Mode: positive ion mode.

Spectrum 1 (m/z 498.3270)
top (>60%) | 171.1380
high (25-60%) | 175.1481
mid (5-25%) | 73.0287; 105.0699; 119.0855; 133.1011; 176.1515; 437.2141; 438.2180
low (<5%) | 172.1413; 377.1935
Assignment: Ion C23H48NO10+, likely [M+NH4]+ of C23H44O10; structure open. Likely class: Carboxylic acids and derivatives. tR 5.8 min.
Annotated peaks: 73.0287 C3H5O2+ | 105.0699 C8H9+ | 119.0855 C9H11+ | 171.1380 C10H19O2+ | 175.1481 C13H19+
Candidates for C23H44O10 [M+NH4]+, with the chance of each: 18% CCCCCCCC(=O)OCCOCCOCCOCCOCCOCCOCC(=O)OC | 11% CCCCCCCC(=O)OCCOCCOCCOCCOCCOCCOCCC(=O)O | 10% CCCCC(CC)C(=O)OCCOCCOCCOCCOCCOCCOCCC(=O)O | 61% not listed

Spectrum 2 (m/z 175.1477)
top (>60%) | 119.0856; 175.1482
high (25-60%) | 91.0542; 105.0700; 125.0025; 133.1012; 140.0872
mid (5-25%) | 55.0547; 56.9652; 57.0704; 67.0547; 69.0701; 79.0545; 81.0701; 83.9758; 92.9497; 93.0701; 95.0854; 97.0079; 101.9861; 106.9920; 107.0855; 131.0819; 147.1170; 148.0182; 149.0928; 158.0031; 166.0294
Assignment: The ion is C13H19+. tR 5.8 min.
Annotated peaks: 55.0547 C4H7+ | 57.0704 C4H9+ | 67.0547 C5H7+ | 69.0701 C5H9+ | 79.0545 C6H7+ | 81.0701 C6H9+ | 91.0542 C7H7+ | 93.0701 C7H9+ | 95.0854 C7H11+ | 105.0700 C8H9+ | 107.0855 C8H11+ | 119.0856 C9H11+ | 147.1170 C11H15+ | 175.1482 C13H19+ (precursor)

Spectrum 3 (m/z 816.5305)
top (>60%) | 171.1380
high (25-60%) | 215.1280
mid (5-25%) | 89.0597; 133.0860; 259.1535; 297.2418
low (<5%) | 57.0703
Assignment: Ion C39H78NO16+, likely [M+NH4]+ of C39H74O16; structure open. tR 6.2 min.
Annotated peaks: 57.0703 C4H9+ | 89.0597 C4H9O2+ | 171.1380 C10H19O2+ | 215.1280 C11H19O4+ | 259.1535 C13H23O5+ | 297.2418 C18H33O3+

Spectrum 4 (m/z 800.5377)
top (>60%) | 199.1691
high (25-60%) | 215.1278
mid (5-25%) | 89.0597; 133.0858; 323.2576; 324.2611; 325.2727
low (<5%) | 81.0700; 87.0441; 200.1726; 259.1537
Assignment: Ion C39H78NO15+, likely [M+NH4]+ of C39H74O15; structure open. Likely class: Fatty Acyls. tR 6.8 min.
Annotated peaks: 81.0700 C6H9+ | 87.0441 C4H7O2+ | 89.0597 C4H9O2+ | 199.1691 C12H23O2+ | 215.1278 C11H19O4+ | 259.1537 C13H23O5+ | 323.2576 C20H35O3+ | 325.2727 C20H37O3+
Candidates for C39H74O15 [M+NH4]+, with the chance of each: 10% CCCCCCCCCC(=O)OCCOCCOCCOCCOCCOCCOCCOCCOCCOCCOC(=O)CCCCCCCC(=O)O (in silico) | 90% not listed

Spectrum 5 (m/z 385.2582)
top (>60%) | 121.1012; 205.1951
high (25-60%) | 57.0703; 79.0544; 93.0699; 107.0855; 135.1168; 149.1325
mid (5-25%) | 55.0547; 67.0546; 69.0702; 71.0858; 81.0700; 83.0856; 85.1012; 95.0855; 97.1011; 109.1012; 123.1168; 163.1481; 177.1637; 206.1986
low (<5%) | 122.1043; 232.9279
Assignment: Ion C21H37O6+, likely [M+H]+ of C21H36O6; structure open. tR 7.0 min.
Annotated peaks: 55.0547 C4H7+ | 57.0703 C4H9+ | 67.0546 C5H7+ | 69.0702 C5H9+ | 71.0858 C5H11+ | 79.0544 C6H7+ | 81.0700 C6H9+ | 83.0856 C6H11+ | 85.1012 C6H13+ | 93.0699 C7H9+ | 95.0855 C7H11+ | 97.1011 C7H13+ | 107.0855 C8H11+ | 109.1012 C8H13+ | 121.1012 C9H13+ | 123.1168 C9H15+ | 135.1168 C10H15+ | 149.1325 C11H17+ | 163.1481 C12H19+ | 177.1637 C13H21+ | 205.1951 C15H25+

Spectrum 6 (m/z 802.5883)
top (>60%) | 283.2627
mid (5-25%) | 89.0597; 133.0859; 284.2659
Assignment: Ion C40H84NO14+, likely [M+NH4]+ of C40H80O14; structure open. Likely class: Fatty Acyls. tR 7.9 min.
Annotated peaks: 89.0597 C4H9O2+ | 283.2627 C18H35O2+
Candidates for C40H80O14 [M+NH4]+, with the chance of each: 56% CCCCCCCCCCCCCCCC(=O)OCCOCCOCCOCCOCCOCCOCCOCCOCCOCCOCCOCCO | 44% not listed

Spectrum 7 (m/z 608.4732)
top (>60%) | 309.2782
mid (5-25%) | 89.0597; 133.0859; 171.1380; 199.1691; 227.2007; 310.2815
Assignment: Ion C32H66NO9+, likely [M+NH4]+ of C32H62O9; structure open. Likely class: Fatty Acyls. tR 8.2 min.
Annotated peaks: 171.1380 C10H19O2+ | 199.1691 C12H23O2+ | 227.2007 C14H27O2+ | 309.2782 C20H37O2+
Candidates for C32H62O9 [M+NH4]+, with the chance of each: 17% CCCCCCCCC=CCCCCCCCC(=O)OCCOCCOCCOCCOCCOCCOCCO (in silico) | 83% not listed

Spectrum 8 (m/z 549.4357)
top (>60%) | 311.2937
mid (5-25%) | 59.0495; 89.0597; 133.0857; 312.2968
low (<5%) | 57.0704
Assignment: Ion C30H61O8+, likely [M+H]+ of C30H60O8; structure open. tR 8.7 min.
Annotated peaks: 57.0704 C4H9+ | 59.0495 C3H7O+ | 311.2937 C20H39O2+
Candidates for C30H60O8 [M+H]+, with the chance of each: 35% CCCCCCCCCCCCCCCCCC(=O)OCCOCCOCCOCCOCCOCCO | 65% not listed

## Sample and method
Instrument: Q Exactive
Study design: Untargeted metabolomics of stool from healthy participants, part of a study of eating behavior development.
Run type: blank
Method: C18 RP-UHPLC, Q Exactive, positive mode
Data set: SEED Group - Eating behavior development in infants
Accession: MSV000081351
